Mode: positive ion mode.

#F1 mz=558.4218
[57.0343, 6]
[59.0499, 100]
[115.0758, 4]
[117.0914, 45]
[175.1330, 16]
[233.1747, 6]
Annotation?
PPG (9), CC(O)COC(C)COC(C)COC(C)COC(C)COC(C)COC(C)COC(C)COC(C)CO; C27H56O10, [M+NH4]+. No standard was run. Class: Organooxygen compounds. (p = 0.97). RT = 8.3 min.
Structure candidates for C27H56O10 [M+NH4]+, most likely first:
0.97 PPG (9), CC(O)COC(C)COC(C)COC(C)COC(C)COC(C)COC(C)COC(C)COC(C)CO
0.03 not listed
Peak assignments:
m/z 233.1747 C12H25O4+
m/z 175.1330 C9H19O3+
m/z 117.0914 C6H13O2+
m/z 115.0758 C6H11O2+
m/z 59.0499 C3H7O+
m/z 57.0343 C3H5O+

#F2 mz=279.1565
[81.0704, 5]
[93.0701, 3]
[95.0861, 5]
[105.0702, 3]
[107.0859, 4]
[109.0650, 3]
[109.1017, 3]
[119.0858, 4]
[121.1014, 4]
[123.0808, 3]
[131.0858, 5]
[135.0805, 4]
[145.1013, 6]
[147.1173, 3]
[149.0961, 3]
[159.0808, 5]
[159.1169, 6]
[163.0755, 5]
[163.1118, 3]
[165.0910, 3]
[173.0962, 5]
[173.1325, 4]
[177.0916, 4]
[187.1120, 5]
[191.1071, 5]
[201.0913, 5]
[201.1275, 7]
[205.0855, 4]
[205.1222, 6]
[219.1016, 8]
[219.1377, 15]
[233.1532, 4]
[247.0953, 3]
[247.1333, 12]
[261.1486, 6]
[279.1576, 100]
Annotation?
Composition C14H24NaO4+; not identified further. Another ion of the same compound would help confirm this. (p = 0.98). RT = 8.5 min.
Peak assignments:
m/z 279.1576 C14H24NaO4+ (precursor)
m/z 219.1377 C14H19O2+ (H5NaO2 lost)
m/z 205.1222 C13H17O2+ (CH7NaO2 lost)
m/z 201.1275 C14H17O+ (H7NaO3 lost)
m/z 191.1071 C12H15O2+ (C2H9NaO2 lost)
m/z 187.1120 C13H15O+ (CH9NaO3 lost)
m/z 177.0916 C11H13O2+
m/z 173.1325 C13H17+
m/z 173.0962 C12H13O+
m/z 165.0910 C10H13O2+
m/z 163.1118 C11H15O+
m/z 159.1169 C12H15+
m/z 159.0808 C11H11O+
m/z 149.0961 C10H13O+
m/z 147.1173 C11H15+
m/z 145.1013 C11H13+
m/z 135.0805 C9H11O+
m/z 131.0858 C10H11+
m/z 123.0808 C8H11O+
m/z 121.1014 C9H13+
m/z 119.0858 C9H11+
m/z 109.1017 C8H13+
m/z 109.0650 C7H9O+
m/z 107.0859 C8H11+
m/z 105.0702 C8H9+
m/z 95.0861 C7H11+
m/z 93.0701 C7H9+
m/z 81.0704 C6H9+

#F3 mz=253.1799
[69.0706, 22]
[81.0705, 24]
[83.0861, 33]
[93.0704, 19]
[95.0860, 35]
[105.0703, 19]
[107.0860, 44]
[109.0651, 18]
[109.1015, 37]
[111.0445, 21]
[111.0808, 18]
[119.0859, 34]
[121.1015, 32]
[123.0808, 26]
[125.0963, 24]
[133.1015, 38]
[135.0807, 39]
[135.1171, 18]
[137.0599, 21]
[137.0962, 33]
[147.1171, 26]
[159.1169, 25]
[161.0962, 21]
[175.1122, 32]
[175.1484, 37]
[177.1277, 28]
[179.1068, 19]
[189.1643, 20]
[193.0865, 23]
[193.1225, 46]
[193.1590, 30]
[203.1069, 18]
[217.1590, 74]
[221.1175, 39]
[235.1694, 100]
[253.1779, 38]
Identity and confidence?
Level 3: related to the [M+H-H2O]+ ion of 5-hydroxyculmorin, CC1(C)C(O)CCC2(C)C3C(O)CC2(C)C(O)C31, with +O (+15.9949 Da). That gives C15H25O3+. The scaffold is a hypothesis. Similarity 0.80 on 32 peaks. RT = 8.7 min.
Peak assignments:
m/z 253.1779 C15H25O3+ (precursor)
m/z 235.1694 C15H23O2+ (H2O lost)
m/z 217.1590 C15H21O+ (2 H2O lost)
m/z 193.1590 C13H21O+ (C2H4O2 lost)
m/z 193.1225 C12H17O2+ (C3H8O lost)
m/z 179.1068 C11H15O2+ (C4H10O lost)
m/z 177.1277 C12H17O+ (C3H8O2 lost)
m/z 175.1484 C13H19+ (C2H6O3 lost)
m/z 175.1122 C12H15O+ (C3H10O2 lost)
m/z 159.1169 C12H15+ (C3H10O3 lost)
m/z 147.1171 C11H15+
m/z 137.0962 C9H13O+
m/z 135.1171 C10H15+
m/z 135.0807 C9H11O+
m/z 133.1015 C10H13+
m/z 125.0963 C8H13O+
m/z 123.0808 C8H11O+
m/z 121.1015 C9H13+
m/z 119.0859 C9H11+
m/z 111.0808 C7H11O+
m/z 111.0445 C6H7O2+
m/z 109.1015 C8H13+
m/z 109.0651 C7H9O+
m/z 107.0860 C8H11+
m/z 105.0703 C8H9+
m/z 95.0860 C7H11+
m/z 93.0704 C7H9+
m/z 83.0861 C6H11+
m/z 81.0705 C6H9+
m/z 69.0706 C5H9+

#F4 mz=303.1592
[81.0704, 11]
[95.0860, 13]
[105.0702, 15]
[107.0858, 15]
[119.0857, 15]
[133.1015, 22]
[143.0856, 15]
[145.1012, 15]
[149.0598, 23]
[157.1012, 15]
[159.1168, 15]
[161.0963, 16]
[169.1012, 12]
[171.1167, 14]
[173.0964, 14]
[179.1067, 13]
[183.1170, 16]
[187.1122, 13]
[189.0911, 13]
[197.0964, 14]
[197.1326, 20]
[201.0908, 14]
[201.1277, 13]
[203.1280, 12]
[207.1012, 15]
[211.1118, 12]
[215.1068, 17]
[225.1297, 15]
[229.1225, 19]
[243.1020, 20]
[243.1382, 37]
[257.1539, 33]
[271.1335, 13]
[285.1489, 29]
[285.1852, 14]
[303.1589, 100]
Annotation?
Composition C18H23O4+; not identified further. (p = 1.00). RT = 8.8 min.
Peak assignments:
m/z 303.1589 C18H23O4+ (precursor)
m/z 285.1489 C18H21O3+ (H2O lost)
m/z 271.1335 C17H19O3+ (CH4O lost)
m/z 257.1539 C17H21O2+ (CH2O2 lost)
m/z 243.1382 C16H19O2+ (C2H4O2 lost)
m/z 243.1020 C15H15O3+ (C3H8O lost)
m/z 229.1225 C15H17O2+ (C3H6O2 lost)
m/z 215.1068 C14H15O2+ (C4H8O2 lost)
m/z 211.1118 C15H15O+ (C3H8O3 lost)
m/z 207.1012 C12H15O3+ (C6H8O lost)
m/z 203.1280 C10H19O4+
m/z 201.1277 C14H17O+
m/z 201.0908 C13H13O2+
m/z 197.1326 C15H17+
m/z 197.0964 C14H13O+
m/z 189.0911 C12H13O2+
m/z 187.1122 C13H15O+
m/z 183.1170 C14H15+
m/z 179.1067 C11H15O2+
m/z 173.0964 C12H13O+
m/z 171.1167 C13H15+
m/z 169.1012 C13H13+
m/z 161.0963 C11H13O+
m/z 159.1168 C12H15+
m/z 157.1012 C12H13+
m/z 149.0598 C9H9O2+
m/z 145.1012 C11H13+
m/z 143.0856 C11H11+
m/z 133.1015 C10H13+
m/z 119.0857 C9H11+
m/z 107.0858 C8H11+
m/z 105.0702 C8H9+
m/z 95.0860 C7H11+
m/z 81.0704 C6H9+

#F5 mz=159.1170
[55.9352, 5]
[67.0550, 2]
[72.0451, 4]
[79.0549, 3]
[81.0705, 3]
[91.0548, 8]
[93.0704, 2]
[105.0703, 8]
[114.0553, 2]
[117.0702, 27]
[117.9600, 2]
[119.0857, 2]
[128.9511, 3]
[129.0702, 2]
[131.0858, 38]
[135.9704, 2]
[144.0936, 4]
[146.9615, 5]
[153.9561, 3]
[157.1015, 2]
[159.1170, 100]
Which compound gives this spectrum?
Composition C12H15+; not identified further. (p = 1.00). RT = 9.0 min.
Peak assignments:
m/z 159.1170 C12H15+ (precursor)
m/z 144.0936 C11H12+•
m/z 131.0858 C10H11+ (C2H4 lost)
m/z 129.0702 C10H9+ (C2H6 lost)
m/z 119.0857 C9H11+ (C3H4 lost)
m/z 117.0702 C9H9+ (C3H6 lost)
m/z 105.0703 C8H9+ (C4H6 lost)
m/z 93.0704 C7H9+ (C5H6 lost)
m/z 91.0548 C7H7+ (C5H8 lost)
m/z 81.0705 C6H9+ (C6H6 lost)
m/z 79.0549 C6H7+ (C6H8 lost)
m/z 67.0550 C5H7+ (C7H8 lost)

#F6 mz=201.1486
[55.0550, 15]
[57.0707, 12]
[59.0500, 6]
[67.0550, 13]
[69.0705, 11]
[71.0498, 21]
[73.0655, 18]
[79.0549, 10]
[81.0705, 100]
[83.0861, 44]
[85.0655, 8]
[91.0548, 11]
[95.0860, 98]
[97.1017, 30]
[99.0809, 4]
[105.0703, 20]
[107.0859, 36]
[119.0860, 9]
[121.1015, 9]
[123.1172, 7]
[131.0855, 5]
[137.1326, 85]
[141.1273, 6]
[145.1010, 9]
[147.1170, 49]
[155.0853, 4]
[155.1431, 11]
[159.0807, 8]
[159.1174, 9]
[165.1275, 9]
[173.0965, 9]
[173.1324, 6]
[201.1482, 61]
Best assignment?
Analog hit: Brassylic acid | O=C(O)CCCCCCCCCCCC(=O)O | [M+H-H2O]+ | delta -26.0157 | -C2H2. That gives C11H21O3+. The scaffold is a hypothesis. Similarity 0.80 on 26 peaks. RT = 9.1 min.
Peak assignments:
m/z 201.1482 C11H21O3+ (precursor)
m/z 165.1275 C11H17O+ (2 H2O lost)
m/z 155.1431 C10H19O+ (CH2O2 lost)
m/z 147.1170 C11H15+ (3 H2O lost)
m/z 137.1326 C10H17+ (CH2O2 + H2O lost)
m/z 131.0855 C10H11+ (CH10O3 lost)
m/z 123.1172 C9H15+ (C2H6O3 lost)
m/z 121.1015 C9H13+ (C2H8O3 lost)
m/z 119.0860 C9H11+ (C2H10O3 lost)
m/z 107.0859 C8H11+ (C3H10O3 lost)
m/z 105.0703 C8H9+ (C3H12O3 lost)
m/z 99.0809 C6H11O+
m/z 97.1017 C7H13+
m/z 95.0860 C7H11+
m/z 91.0548 C7H7+
m/z 85.0655 C5H9O+
m/z 83.0861 C6H11+
m/z 81.0705 C6H9+
m/z 79.0549 C6H7+
m/z 73.0655 C4H9O+
m/z 71.0498 C4H7O+
m/z 69.0705 C5H9+
m/z 67.0550 C5H7+
m/z 59.0500 C3H7O+
m/z 57.0707 C4H9+
m/z 55.0550 C4H7+

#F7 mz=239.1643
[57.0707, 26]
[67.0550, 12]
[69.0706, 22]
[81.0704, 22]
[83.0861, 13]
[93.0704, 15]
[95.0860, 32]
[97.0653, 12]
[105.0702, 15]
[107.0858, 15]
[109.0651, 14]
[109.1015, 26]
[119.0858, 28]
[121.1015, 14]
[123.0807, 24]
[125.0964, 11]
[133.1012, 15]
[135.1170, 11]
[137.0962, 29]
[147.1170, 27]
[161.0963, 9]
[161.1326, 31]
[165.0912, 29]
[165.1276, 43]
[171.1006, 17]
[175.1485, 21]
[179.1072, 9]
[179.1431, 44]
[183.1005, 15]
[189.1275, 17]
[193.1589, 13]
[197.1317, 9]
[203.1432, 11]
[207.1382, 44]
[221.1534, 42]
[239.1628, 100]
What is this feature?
No annotation. RT = 9.5 min

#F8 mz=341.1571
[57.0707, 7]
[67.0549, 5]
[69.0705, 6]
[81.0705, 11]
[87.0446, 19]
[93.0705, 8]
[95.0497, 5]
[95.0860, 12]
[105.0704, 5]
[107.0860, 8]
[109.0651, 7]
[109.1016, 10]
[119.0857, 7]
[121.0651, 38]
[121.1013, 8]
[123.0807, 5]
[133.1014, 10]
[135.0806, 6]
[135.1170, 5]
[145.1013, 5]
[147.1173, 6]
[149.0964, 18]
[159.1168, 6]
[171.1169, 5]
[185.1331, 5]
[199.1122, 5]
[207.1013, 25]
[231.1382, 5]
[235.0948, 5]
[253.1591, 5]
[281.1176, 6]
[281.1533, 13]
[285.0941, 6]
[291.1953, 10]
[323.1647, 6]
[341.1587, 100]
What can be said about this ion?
Composition C15H26NaO7+; not identified further. Another ion of the same compound would help confirm this. (p = 0.96). RT = 9.5 min.
Peak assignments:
m/z 341.1587 C15H26NaO7+ (precursor)
m/z 235.0948 C11H16NaO4+
m/z 207.1013 C12H15O3+
m/z 199.1122 C14H15O+
m/z 185.1331 C14H17+
m/z 171.1169 C13H15+
m/z 159.1168 C12H15+
m/z 149.0964 C10H13O+
m/z 147.1173 C11H15+
m/z 145.1013 C11H13+
m/z 135.1170 C10H15+
m/z 135.0806 C9H11O+
m/z 133.1014 C10H13+
m/z 123.0807 C8H11O+
m/z 121.1013 C9H13+
m/z 121.0651 C8H9O+
m/z 119.0857 C9H11+
m/z 109.1016 C8H13+
m/z 109.0651 C7H9O+
m/z 107.0860 C8H11+
m/z 105.0704 C8H9+
m/z 95.0860 C7H11+
m/z 95.0497 C6H7O+
m/z 93.0705 C7H9+
m/z 87.0446 C4H7O2+
m/z 81.0705 C6H9+
m/z 69.0705 C5H9+
m/z 67.0549 C5H7+
m/z 57.0707 C4H9+

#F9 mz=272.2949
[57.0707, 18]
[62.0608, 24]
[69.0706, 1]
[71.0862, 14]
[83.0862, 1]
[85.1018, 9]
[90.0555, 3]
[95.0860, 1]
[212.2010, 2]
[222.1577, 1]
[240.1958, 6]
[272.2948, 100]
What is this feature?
C17H38NO+; most likely C17H37NO as [M+H]+. No structure assigned. (p = 0.96). RT = 9.7 min.
Structure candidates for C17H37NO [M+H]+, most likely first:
0.12 CCCCCCCCCCCCCC(C)NCCO (in silico)
0.10 2-pentadecoxyethanamine, CCCCCCCCCCCCCCCOCCN
0.78 not listed
Peak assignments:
m/z 272.2948 C17H38NO+ (precursor)
m/z 95.0860 C7H11+
m/z 85.1018 C6H13+
m/z 83.0862 C6H11+
m/z 71.0862 C5H11+
m/z 69.0706 C5H9+
m/z 62.0608 C2H8NO+
m/z 57.0707 C4H9+

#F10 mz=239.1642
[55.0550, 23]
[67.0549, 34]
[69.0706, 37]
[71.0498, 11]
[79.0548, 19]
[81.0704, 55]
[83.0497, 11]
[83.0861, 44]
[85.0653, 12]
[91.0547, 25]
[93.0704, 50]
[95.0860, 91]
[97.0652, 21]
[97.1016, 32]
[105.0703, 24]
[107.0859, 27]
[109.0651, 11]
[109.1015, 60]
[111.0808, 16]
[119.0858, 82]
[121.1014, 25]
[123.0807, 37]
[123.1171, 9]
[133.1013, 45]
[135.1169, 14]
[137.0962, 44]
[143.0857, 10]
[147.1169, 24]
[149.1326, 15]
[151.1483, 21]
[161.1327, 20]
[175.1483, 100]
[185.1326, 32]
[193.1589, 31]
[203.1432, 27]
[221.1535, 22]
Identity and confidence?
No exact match. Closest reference: FA 13:1;O2 ([M+H-H2O]+ 227.1642), shifted by +12.0000 (+C). That gives C14H23O3+. Treat the relationship as a lead only. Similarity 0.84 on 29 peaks. RT = 9.8 min.
Peak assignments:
m/z 193.1589 C13H21O+ (CH2O2 lost)
m/z 175.1483 C13H19+ (CH2O2 + H2O lost)
m/z 147.1169 C11H15+ (C3H8O3 lost)
m/z 137.0962 C9H13O+
m/z 135.1169 C10H15+
m/z 133.1013 C10H13+
m/z 123.1171 C9H15+
m/z 123.0807 C8H11O+
m/z 121.1014 C9H13+
m/z 119.0858 C9H11+
m/z 111.0808 C7H11O+
m/z 109.1015 C8H13+
m/z 109.0651 C7H9O+
m/z 107.0859 C8H11+
m/z 105.0703 C8H9+
m/z 97.1016 C7H13+
m/z 97.0652 C6H9O+
m/z 95.0860 C7H11+
m/z 93.0704 C7H9+
m/z 91.0547 C7H7+
m/z 85.0653 C5H9O+
m/z 83.0861 C6H11+
m/z 83.0497 C5H7O+
m/z 81.0704 C6H9+
m/z 79.0548 C6H7+
m/z 71.0498 C4H7O+
m/z 69.0706 C5H9+
m/z 67.0549 C5H7+
m/z 55.0550 C4H7+

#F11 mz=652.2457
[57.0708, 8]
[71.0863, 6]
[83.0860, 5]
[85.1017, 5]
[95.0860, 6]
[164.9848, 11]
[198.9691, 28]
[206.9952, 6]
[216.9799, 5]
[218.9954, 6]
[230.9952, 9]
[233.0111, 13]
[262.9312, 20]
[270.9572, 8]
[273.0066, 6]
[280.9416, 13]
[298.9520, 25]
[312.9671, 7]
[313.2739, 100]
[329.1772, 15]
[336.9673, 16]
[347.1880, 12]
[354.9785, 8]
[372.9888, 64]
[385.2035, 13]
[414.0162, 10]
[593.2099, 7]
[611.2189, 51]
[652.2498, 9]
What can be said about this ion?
Unassigned. RT = 10.2 min

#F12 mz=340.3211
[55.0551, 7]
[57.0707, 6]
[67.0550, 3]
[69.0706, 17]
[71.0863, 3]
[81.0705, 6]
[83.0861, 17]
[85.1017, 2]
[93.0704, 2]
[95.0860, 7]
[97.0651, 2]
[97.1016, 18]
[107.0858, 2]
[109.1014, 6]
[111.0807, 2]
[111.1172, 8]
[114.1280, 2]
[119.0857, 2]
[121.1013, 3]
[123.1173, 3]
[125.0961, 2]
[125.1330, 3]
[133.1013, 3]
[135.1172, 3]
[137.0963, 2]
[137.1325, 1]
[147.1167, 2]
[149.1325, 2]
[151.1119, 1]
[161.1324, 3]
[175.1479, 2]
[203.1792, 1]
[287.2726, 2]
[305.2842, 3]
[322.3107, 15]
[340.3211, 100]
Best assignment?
Composition C21H42NO2+; not identified further. (p = 1.00). RT = 10.3 min.
Peak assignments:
m/z 340.3211 C21H42NO2+ (precursor)
m/z 322.3107 C21H40NO+ (H2O lost)
m/z 305.2842 C21H37O+ (H2O + NH3 lost)
m/z 175.1479 C13H19+
m/z 161.1324 C12H17+
m/z 151.1119 C10H15O+
m/z 149.1325 C11H17+
m/z 147.1167 C11H15+
m/z 137.1325 C10H17+
m/z 137.0963 C9H13O+
m/z 135.1172 C10H15+
m/z 133.1013 C10H13+
m/z 125.1330 C9H17+
m/z 125.0961 C8H13O+
m/z 123.1173 C9H15+
m/z 121.1013 C9H13+
m/z 119.0857 C9H11+
m/z 111.1172 C8H15+
m/z 111.0807 C7H11O+
m/z 109.1014 C8H13+
m/z 107.0858 C8H11+
m/z 97.1016 C7H13+
m/z 97.0651 C6H9O+
m/z 95.0860 C7H11+
m/z 93.0704 C7H9+
m/z 85.1017 C6H13+
m/z 83.0861 C6H11+
m/z 81.0705 C6H9+
m/z 71.0863 C5H11+
m/z 69.0706 C5H9+
m/z 67.0550 C5H7+
m/z 57.0707 C4H9+
m/z 55.0551 C4H7+

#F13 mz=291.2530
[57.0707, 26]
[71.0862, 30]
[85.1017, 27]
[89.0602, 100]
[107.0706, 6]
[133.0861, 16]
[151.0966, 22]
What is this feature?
Composition C16H35O4+; not identified further. Class: Organooxygen compounds. (p = 1.00). RT = 10.3 min.
Peak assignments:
m/z 151.0966 C6H15O4+
m/z 107.0706 C4H11O3+
m/z 85.1017 C6H13+
m/z 71.0862 C5H11+
m/z 57.0707 C4H9+

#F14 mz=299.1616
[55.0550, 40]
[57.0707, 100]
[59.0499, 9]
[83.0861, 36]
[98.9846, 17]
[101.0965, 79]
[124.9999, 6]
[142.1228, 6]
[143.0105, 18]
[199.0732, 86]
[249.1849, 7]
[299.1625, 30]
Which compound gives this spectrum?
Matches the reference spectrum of Bis(2-butoxyethyl) hydrogen phosphate. Formula C12H27O6P, ion [M+H]+, structure CCCCOCCOP(=O)(O)OCCOCCCC. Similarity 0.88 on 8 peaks. RT = 10.4 min.
Peak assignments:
m/z 299.1625 C12H28O6P+ (precursor)
m/z 199.0732 C6H16O5P+ (*OP(=O)(O)OCCOCCCC)
m/z 143.0105 C2H8O5P+
m/z 101.0965 C6H13O+ (*CCOCCCC)
m/z 98.9846 H4O4P+
m/z 83.0861 C6H11+
m/z 59.0499 C3H7O+
m/z 57.0707 C4H9+ (*CCCC)
m/z 55.0550 C4H7+

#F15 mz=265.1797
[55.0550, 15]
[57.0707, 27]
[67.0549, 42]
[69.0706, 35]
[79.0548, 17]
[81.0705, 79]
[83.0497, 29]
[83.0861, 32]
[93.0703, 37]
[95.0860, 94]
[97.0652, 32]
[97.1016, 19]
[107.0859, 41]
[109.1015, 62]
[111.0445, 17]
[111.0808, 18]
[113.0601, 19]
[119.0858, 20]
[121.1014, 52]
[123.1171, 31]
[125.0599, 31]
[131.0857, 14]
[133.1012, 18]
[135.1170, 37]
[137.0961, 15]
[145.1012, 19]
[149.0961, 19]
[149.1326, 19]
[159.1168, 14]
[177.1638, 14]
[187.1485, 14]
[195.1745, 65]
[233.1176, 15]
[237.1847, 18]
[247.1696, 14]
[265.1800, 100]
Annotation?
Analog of 4,4a-Dimethyl-6-prop-1-en-2-yl-1,3,4,5,6,7-hexahydronaphthalen-2-one (C=C(C)C1CC=C2CC(=O)CC(C)C2(C)C1); mass difference +46.0055, +CH2O2. Ion C16H25O3+, neutral C16H24O3. The formula is firmer than the structure. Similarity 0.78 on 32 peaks. RT = 10.4 min.
Peak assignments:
m/z 265.1800 C16H25O3+ (precursor)
m/z 247.1696 C16H23O2+ (H2O lost)
m/z 177.1638 C13H21+ (C3H4O3 lost)
m/z 159.1168 C12H15+
m/z 149.1326 C11H17+
m/z 149.0961 C10H13O+
m/z 145.1012 C11H13+
m/z 137.0961 C9H13O+
m/z 135.1170 C10H15+
m/z 133.1012 C10H13+
m/z 131.0857 C10H11+
m/z 125.0599 C7H9O2+
m/z 123.1171 C9H15+
m/z 121.1014 C9H13+
m/z 119.0858 C9H11+
m/z 113.0601 C6H9O2+
m/z 111.0808 C7H11O+
m/z 109.1015 C8H13+
m/z 107.0859 C8H11+
m/z 97.0652 C6H9O+
m/z 95.0860 C7H11+
m/z 93.0703 C7H9+
m/z 83.0861 C6H11+
m/z 83.0497 C5H7O+
m/z 81.0705 C6H9+
m/z 79.0548 C6H7+
m/z 69.0706 C5H9+
m/z 67.0549 C5H7+
m/z 57.0707 C4H9+
m/z 55.0550 C4H7+

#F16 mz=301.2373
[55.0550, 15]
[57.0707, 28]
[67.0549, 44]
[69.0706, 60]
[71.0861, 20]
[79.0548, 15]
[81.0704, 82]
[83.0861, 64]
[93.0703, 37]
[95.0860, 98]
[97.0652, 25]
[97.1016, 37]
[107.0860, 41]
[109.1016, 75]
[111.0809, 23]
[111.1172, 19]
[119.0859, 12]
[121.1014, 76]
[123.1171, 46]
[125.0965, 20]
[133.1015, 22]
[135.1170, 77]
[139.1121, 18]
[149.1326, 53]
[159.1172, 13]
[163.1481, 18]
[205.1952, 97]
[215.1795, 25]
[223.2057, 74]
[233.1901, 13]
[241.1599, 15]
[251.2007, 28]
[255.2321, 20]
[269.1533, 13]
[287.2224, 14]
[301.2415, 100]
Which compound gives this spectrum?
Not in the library, but it fragments like MG 16:1 offset by -28.0313 = -C2H4. Likely C17H32O4, observed as [M+H]+. The scaffold is a hypothesis. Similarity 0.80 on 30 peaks. RT = 10.7 min.
Peak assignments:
m/z 301.2415 C17H33O4+ (precursor)
m/z 163.1481 C12H19+
m/z 159.1172 C12H15+
m/z 149.1326 C11H17+
m/z 139.1121 C9H15O+
m/z 135.1170 C10H15+
m/z 133.1015 C10H13+
m/z 125.0965 C8H13O+
m/z 123.1171 C9H15+
m/z 121.1014 C9H13+
m/z 119.0859 C9H11+
m/z 111.1172 C8H15+
m/z 111.0809 C7H11O+
m/z 109.1016 C8H13+
m/z 107.0860 C8H11+
m/z 97.1016 C7H13+
m/z 97.0652 C6H9O+
m/z 95.0860 C7H11+
m/z 93.0703 C7H9+
m/z 83.0861 C6H11+
m/z 81.0704 C6H9+
m/z 79.0548 C6H7+
m/z 71.0861 C5H11+
m/z 69.0706 C5H9+
m/z 67.0549 C5H7+
m/z 57.0707 C4H9+
m/z 55.0550 C4H7+

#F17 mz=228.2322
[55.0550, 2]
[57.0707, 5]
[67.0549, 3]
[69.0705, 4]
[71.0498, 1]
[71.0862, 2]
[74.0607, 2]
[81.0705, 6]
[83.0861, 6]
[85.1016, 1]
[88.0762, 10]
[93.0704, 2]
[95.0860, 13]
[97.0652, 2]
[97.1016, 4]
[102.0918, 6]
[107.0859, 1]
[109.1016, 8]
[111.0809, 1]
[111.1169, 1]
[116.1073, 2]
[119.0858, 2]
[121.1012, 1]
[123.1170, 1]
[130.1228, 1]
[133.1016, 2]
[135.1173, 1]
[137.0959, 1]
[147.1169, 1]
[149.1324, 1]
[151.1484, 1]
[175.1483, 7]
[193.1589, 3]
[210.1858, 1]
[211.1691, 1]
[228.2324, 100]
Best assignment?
C14H30NO+; most likely C14H29NO as [M+H]+. No structure assigned. (p = 0.94). RT = 10.8 min.
Structure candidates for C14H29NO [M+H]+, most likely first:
0.14 2-aminotetradec-3-en-1-ol, CCCCCCCCCCC=CC(N)CO
0.86 not listed
Peak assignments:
m/z 228.2324 C14H30NO+ (precursor)
m/z 151.1484 C11H19+ (C3H11NO lost)
m/z 130.1228 C7H16NO+ (C7H14 lost)
m/z 123.1170 C9H15+
m/z 121.1012 C9H13+
m/z 116.1073 C6H14NO+
m/z 111.1169 C8H15+
m/z 111.0809 C7H11O+
m/z 109.1016 C8H13+
m/z 107.0859 C8H11+
m/z 102.0918 C5H12NO+
m/z 97.1016 C7H13+
m/z 97.0652 C6H9O+
m/z 95.0860 C7H11+
m/z 93.0704 C7H9+
m/z 88.0762 C4H10NO+
m/z 85.1016 C6H13+
m/z 83.0861 C6H11+
m/z 81.0705 C6H9+
m/z 74.0607 C3H8NO+
m/z 71.0862 C5H11+
m/z 71.0498 C4H7O+
m/z 69.0705 C5H9+
m/z 67.0549 C5H7+
m/z 57.0707 C4H9+
m/z 55.0550 C4H7+

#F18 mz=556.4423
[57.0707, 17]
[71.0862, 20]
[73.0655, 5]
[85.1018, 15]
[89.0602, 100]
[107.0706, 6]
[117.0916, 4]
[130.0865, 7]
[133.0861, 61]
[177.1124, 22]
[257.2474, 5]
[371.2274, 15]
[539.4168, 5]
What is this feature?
Composition C28H62NO9+; not identified further. Class: Organooxygen compounds. (p = 1.00). RT = 11.0 min.
Peak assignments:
m/z 539.4168 C28H59O9+ (NH3 lost)
m/z 257.2474 C16H33O2+
m/z 177.1124 C8H17O4+
m/z 133.0861 C6H13O3+
m/z 117.0916 C6H13O2+
m/z 107.0706 C4H11O3+
m/z 89.0602 C4H9O2+
m/z 85.1018 C6H13+
m/z 73.0655 C4H9O+
m/z 71.0862 C5H11+
m/z 57.0707 C4H9+

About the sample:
Source given for the study: environmental samples
Material: algae extract 5% in marine DOM
Method: laboratory 7
Extract: PPL solid-phase extraction
Project: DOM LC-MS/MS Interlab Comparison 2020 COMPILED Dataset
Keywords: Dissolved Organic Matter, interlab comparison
